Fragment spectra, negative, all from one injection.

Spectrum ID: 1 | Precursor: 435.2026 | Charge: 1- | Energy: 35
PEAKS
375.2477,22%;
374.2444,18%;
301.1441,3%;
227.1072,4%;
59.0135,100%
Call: The ion is C23H31O8-. (p = 0.91). RT 1.3 min.
Fragment ions: 59.0135 C2H3O2-; 227.1072 C15H15O2-

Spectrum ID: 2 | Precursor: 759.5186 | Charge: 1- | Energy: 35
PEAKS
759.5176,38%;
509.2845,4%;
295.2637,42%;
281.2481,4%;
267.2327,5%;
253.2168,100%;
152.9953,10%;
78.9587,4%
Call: [M-H]- of PG 16:1_19:1, C41H77O10P (rule-based lipid annotation). RT 1.0 min.
Fragment ions: 78.9587 O3P-; 152.9953 C3H6O5P-; 253.2168 C16H29O2-; 267.2327 C17H31O2-; 281.2481 C18H33O2-; 295.2637 C19H35O2-; 759.5176 C41H76O10P- (precursor)

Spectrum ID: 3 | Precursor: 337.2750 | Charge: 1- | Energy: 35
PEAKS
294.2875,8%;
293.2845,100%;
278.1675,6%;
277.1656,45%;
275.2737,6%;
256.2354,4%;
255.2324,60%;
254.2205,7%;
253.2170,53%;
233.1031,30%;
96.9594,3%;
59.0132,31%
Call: Ion C21H37O3-, likely [M-H]- of C21H38O3; structure open. (p = 0.93). RT 1.0 min.
Fragment ions: 59.0132 C2H3O2-; 253.2170 C16H29O2- (C5H8O lost); 255.2324 C16H31O2- (C5H6O lost); 275.2737 C20H35- (CH2O3 lost); 293.2845 C20H37O- (CO2 lost)

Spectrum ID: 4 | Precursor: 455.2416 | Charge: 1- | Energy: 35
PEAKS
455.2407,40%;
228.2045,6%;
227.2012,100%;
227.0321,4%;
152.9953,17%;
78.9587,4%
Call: LPG 14:0, C20H41O9P, [M-H]-; lysophosphatidylglycerol by its class-specific fragments. Branching and the place of the chain on the backbone are not determined. RT 1.2 min.
Fragment ions: 78.9587 O3P-; 152.9953 C3H6O5P-; 227.2012 C14H27O2-; 455.2407 C20H40O9P- (precursor)

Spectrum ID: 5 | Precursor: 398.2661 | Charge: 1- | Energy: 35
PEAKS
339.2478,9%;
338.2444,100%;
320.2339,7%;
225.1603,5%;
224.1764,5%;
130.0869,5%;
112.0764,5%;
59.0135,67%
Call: Ion formula probably C20H36N3O5-. (p = 0.89). RT 1.3 min.
Fragment ions: 59.0135 C2H3O2-; 112.0764 C6H10NO-; 130.0869 C6H12NO2-; 224.1764 C12H22N3O-; 225.1603 C12H21N2O2-; 320.2339 C18H30N3O2- (C2H6O3 lost); 338.2444 C18H32N3O3- (C2H4O2 lost)

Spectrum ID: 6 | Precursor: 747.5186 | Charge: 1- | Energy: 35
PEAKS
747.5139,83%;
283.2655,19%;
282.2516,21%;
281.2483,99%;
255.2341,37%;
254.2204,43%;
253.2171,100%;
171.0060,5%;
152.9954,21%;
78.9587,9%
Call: Ion C40H76O10P-, likely [M-H]- of C40H77O10P; structure open. (p = 0.97). RT 0.9 min.
Fragment ions: 78.9587 O3P-; 152.9954 C3H6O5P-; 171.0060 C3H8O6P-; 253.2171 C16H29O2-; 281.2483 C18H33O2-; 747.5139 C40H76O10P- (precursor)

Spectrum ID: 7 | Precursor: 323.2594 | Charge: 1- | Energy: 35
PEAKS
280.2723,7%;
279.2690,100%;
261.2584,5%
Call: Ion C20H35O3-, likely [M-H]- of C20H36O3; structure open. (p = 0.98). RT 1.0 min.
Fragment ions: 261.2584 C19H33- (CH2O3 lost); 279.2690 C19H35O- (CO2 lost)

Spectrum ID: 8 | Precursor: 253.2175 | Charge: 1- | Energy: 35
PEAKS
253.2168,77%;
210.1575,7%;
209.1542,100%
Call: The ion is C16H29O2-. (p = 1.00). RT 1.2 min.
Fragment ions: 209.1542 C13H21O2- (C3H8 lost); 253.2168 C16H29O2- (precursor)

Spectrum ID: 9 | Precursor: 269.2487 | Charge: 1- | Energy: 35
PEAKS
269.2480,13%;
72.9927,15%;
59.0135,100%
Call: The ion is C17H33O2-. (p = 0.93). RT 1.1 min.
Fragment ions: 59.0135 C2H3O2-; 269.2480 C17H33O2- (precursor)

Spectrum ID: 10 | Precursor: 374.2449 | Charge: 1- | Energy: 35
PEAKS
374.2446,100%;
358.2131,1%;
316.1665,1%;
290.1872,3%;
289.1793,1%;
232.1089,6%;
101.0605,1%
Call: The ion is C21H32N3O3-. (p = 0.90). RT 1.1 min.
Fragment ions: 101.0605 C5H9O2-; 232.1089 C12H14N3O2-; 289.1793 C18H25O3- (C3H7N3 lost); 290.1872 C16H24N3O2- (C5H8O lost); 316.1665 C17H22N3O3- (C4H10 lost); 358.2131 C20H28N3O3- (CH4 lost); 374.2446 C21H32N3O3- (precursor)

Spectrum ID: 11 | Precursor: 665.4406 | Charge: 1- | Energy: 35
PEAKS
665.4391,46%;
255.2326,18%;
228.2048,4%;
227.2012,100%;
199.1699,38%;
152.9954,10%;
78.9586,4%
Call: PG 14:0_14:0, C34H67O10P, [M-H]-; phosphatidylglycerol (or its isomer BMP) by its class-specific fragments. RT 1.0 min.
Fragment ions: 152.9954 C3H6O5P-; 199.1699 C12H23O2-; 227.2012 C14H27O2-; 255.2326 C16H31O2-; 665.4391 C34H66O10P- (precursor)

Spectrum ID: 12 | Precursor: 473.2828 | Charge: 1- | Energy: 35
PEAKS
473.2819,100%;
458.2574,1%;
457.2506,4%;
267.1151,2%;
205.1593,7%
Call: The ion is C28H42O4P-. (p = 0.99). RT 0.9 min.
Fragment ions: 205.1593 C14H21O-; 267.1151 C14H20O3P-; 457.2506 C27H38O4P- (CH4 lost); 458.2574 C27H39O4P-•; 473.2819 C28H42O4P- (precursor)

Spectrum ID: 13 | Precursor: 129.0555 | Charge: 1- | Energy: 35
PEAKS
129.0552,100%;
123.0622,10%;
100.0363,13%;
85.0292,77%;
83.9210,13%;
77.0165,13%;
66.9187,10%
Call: The ion is C6H9O3-. (p = 0.99). RT 1.2 min.
Fragment ions: 85.0292 C4H5O2- (C2H4O lost); 129.0552 C6H9O3- (precursor)

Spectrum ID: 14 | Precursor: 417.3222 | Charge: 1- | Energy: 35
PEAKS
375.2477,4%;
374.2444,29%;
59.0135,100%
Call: The ion is C23H45O6-. (p = 0.98). RT 1.1 min.
Fragment ions: 59.0135 C2H3O2-

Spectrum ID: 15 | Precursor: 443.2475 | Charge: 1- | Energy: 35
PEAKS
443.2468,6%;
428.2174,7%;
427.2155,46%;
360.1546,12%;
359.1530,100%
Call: Formula only (level 4): C23H40O6S, [M-H]-. RT 1.0 min.
Fragment ions: 359.1530 C17H27O6S- (C6H12 lost); 427.2155 C22H35O6S- (CH4 lost); 443.2468 C23H39O6S- (precursor)

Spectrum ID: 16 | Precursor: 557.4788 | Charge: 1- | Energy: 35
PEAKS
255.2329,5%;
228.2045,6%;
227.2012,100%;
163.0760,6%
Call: Ion formula probably C33H65O6-. Another ion of the same compound would help confirm this. (p = 0.79). RT 1.1 min.
Fragment ions: 163.0760 C10H11O2-; 227.2012 C14H27O2-; 255.2329 C16H31O2-

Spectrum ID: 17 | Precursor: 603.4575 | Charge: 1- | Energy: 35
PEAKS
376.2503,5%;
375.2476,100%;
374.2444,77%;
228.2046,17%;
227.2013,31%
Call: No confident match or formula. RT 1.1 min.

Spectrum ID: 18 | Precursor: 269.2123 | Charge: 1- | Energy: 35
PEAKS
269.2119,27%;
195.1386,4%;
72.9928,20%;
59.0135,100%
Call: Ion C16H29O3-, likely [M-H]- of C16H30O3; structure open. (p = 0.89). RT 1.1 min.
Fragment ions: 59.0135 C2H3O2-; 72.9928 C2HO3-; 269.2119 C16H29O3- (precursor)

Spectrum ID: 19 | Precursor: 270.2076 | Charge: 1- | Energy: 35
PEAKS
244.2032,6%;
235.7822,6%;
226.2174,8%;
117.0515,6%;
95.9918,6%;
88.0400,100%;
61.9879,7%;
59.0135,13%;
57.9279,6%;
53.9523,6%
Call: Ion C15H28NO3-, likely [M-H]- of C15H29NO3; structure open. (p = 0.78). RT 1.2 min.
Ranked candidates for C15H29NO3 [M-H]-: 2-(dodecanoylamino)propanoic acid, CCCCCCCCCCCC(=O)NC(C)C(=O)O: 0.10; N-Dodecanoyl-N-methylglycine, CCCCCCCCCCCC(=O)N(C)CC(=O)O: 0.10; something else: 0.80
Fragment ions: 59.0135 C2H3O2-; 88.0400 C3H6NO2-; 226.2174 C14H28NO- (CO2 lost)

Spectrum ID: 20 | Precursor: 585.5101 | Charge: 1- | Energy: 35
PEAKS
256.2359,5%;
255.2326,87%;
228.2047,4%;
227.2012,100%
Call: Level 4: C35H69O6-. RT 1.1 min.
Fragment ions: 227.2012 C14H27O2-; 255.2326 C16H31O2-

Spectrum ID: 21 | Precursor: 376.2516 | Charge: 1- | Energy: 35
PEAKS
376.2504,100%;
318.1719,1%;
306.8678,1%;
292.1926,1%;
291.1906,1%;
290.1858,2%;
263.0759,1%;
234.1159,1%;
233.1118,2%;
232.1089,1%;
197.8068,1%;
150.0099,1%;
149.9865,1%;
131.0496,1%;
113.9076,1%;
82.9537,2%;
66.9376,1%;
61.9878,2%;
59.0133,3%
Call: Unknown. RT 1.1 min.

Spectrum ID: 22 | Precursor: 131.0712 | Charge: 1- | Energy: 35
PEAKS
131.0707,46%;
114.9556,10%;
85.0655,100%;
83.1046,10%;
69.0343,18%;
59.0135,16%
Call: The ion is C6H11O3-. (p = 1.00). RT 1.3 min.
Fragment ions: 59.0135 C2H3O2- (C4H8O lost); 69.0343 C4H5O- (C2H6O2 lost); 85.0655 C5H9O- (CH2O2 lost); 131.0707 C6H11O3- (precursor)

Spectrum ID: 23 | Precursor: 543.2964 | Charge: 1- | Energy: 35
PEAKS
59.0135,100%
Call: Formula C31H44O8 ([M-H]-), rings plus double bonds: 10. No structure assigned. RT 1.1 min.
Fragment ions: 59.0135 C2H3O2-

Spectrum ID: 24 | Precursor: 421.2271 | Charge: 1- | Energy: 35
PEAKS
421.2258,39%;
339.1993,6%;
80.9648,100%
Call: Ion C20H37O7S-, likely [M-H]- of C20H38O7S; structure open. (p = 0.98). RT 0.9 min.
Ranked candidates for C20H38O7S [M-H]-: Docusate, CCCCC(CC)COC(=O)CC(C(=O)OCC(CC)CCCC)S(=O)(=O)O: 0.30; 1,4-dioctoxy-1,4-dioxobutane-2-sulfonic acid, CCCCCCCCOC(=O)CC(C(=O)OCCCCCCCC)S(=O)(=O)O: 0.08; CC(COC(=O)CC(C(=O)OCC(C)CC(C)(C)C)S(=O)(=O)O)CC(C)(C)C: 0.07; 1,4-di(octan-4-yloxy)-1,4-dioxobutane-2-sulfonic acid, CCCCC(CCC)OC(=O)CC(C(=O)OC(CCC)CCCC)S(=O)(=O)O: 0.04; 2,3-bis(2-ethylhexyl)-2-sulfobutanedioic acid, CCCCC(CC)CC(C(=O)O)C(CC(CC)CCCC)(C(=O)O)S(=O)(=O)O: 0.04; something else: 0.47
Fragment ions: 80.9648 HO3S-; 339.1993 C19H31O3S- (CH6O4 lost); 421.2258 C20H37O7S- (precursor)

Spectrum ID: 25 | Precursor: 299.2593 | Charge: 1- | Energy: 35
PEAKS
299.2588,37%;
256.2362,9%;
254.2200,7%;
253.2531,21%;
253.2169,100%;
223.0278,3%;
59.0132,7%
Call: The ion is C18H35O3-. (p = 1.00). RT 1.0 min.
Fragment ions: 59.0132 C2H3O2-; 253.2169 C16H29O2- (C2H6O lost); 253.2531 C17H33O- (CH2O2 lost); 299.2588 C18H35O3- (precursor)

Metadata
Organism or sample type: Vibrio cholerae
Instrument: Thermo Fusion Orbitrap
Material: bacterial cells
Method: hilic neg
Strain: N16961 background
Sample: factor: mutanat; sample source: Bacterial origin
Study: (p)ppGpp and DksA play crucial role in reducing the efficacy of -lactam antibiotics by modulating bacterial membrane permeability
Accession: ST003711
